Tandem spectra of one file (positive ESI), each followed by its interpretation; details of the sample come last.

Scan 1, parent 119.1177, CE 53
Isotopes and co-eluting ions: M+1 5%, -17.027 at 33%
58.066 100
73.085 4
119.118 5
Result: Ion formula C5H15N2O+; adduct and structure open. (p = 0.93). Retention 15.9 min.
Ranked candidates for C5H14N2O [M+H]+: 1-amino-3-(ethylamino)propan-1-ol, CCNCCC(N)O 9%; 1-amino-3-(dimethylamino)propan-1-ol, CN(C)CCC(N)O 5%; 1-[2-(methylamino)ethoxy]ethanamine, CNCCOC(C)N 4%; other 82%
Fragment ions: 58.066 C3H8N+; 119.118 C5H15N2O+ precursor

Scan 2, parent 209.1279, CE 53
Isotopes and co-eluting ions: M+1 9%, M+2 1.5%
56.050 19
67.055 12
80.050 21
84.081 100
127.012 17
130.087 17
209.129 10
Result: Ion formula C11H17N2O2+; adduct and structure open. Class: Carboxylic acids and derivatives. (p = 1.00). Retention 16.8 min.
Fragment ions: 56.050 C3H6N+; 67.055 C5H7+; 80.050 C5H6N+; 84.081 C5H10N+; 130.087 C6H12NO2+; 209.129 C11H17N2O2+ precursor

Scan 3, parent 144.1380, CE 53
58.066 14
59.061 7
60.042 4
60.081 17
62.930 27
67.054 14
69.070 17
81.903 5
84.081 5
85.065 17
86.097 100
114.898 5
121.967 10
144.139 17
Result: Ion formula C8H18NO+; adduct and structure open. (p = 0.99). Retention 17.3 min.
Ranked candidates for C8H17NO [M+H]+: 4-(propylamino)pentan-2-one, CCCNC(C)CC(C)=O 30%; other 70%
Fragment ions: 58.066 C3H8N+; 60.081 C3H10N+; 67.054 C5H7+; 69.070 C5H9+; 84.081 C5H10N+; 85.065 C5H9O+; 86.097 C5H12N+; 144.139 C8H18NO+ precursor

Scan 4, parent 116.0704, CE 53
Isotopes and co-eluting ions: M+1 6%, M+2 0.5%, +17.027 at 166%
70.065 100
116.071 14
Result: Proline, O=C(O)C1CCCN1; C5H9NO2, [M+H]+. No standard was run. (p = 0.92). Retention 17.4 min.
Ranked candidates for C5H9NO2 [M+H]+: Proline, O=C(O)C1CCCN1 92%; other 8%
Fragment ions: 70.065 C4H8N+ pyrrolinium (proline/pyrrolidine immonium); 116.071 C5H10NO2+ precursor

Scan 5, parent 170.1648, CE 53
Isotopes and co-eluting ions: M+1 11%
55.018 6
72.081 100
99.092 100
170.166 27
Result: Ion formula C9H20N3+; adduct and structure open. (p = 0.99). Retention 17.7 min.
Fragment ions: 72.081 C4H10N+; 99.092 C5H11N2+; 170.166 C9H20N3+ precursor

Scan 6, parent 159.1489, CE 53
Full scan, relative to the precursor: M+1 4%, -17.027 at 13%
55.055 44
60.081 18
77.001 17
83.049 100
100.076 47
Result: Ion formula C8H19N2O+; adduct and structure open. (p = 1.00). Retention 20.0 min.
Ranked candidates for C8H19N2O [M]+: CC(CC(N)=O)C[N+](C)(C)C (in silico) 15%; (5-amino-5-oxopentyl)-trimethylazanium, C[N+](C)(C)CCCCC(N)=O 9%; (5-amino-5-oxopentan-2-yl)-trimethylazanium, CC(CCC(N)=O)[N+](C)(C)C 4%; other 72%
Fragment ions: 55.055 C4H7+; 60.081 C3H10N+; 83.049 C5H7O+; 100.076 C5H10NO+

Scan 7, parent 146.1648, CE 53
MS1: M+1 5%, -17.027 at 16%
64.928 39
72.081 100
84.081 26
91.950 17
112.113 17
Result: Likely formula C7H19N3 ([M+H]+, ion C7H20N3+). Class: Organonitrogen compounds. (p = 0.91). Retention 22.4 min.
Ranked candidates for C7H19N3 [M+H]+: spermidine, NCCCCNCCCN 30%; other 70%
Fragment ions: 72.081 C4H10N+

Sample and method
Organism or sample type: Rattus norvegicus
Mass spectrometer: Thermo Q Exactive Orbitrap
Time: 3 weeks treatment
Treatment: vehicle (saline)
Material: serum
Health: control (group housed)
Sample: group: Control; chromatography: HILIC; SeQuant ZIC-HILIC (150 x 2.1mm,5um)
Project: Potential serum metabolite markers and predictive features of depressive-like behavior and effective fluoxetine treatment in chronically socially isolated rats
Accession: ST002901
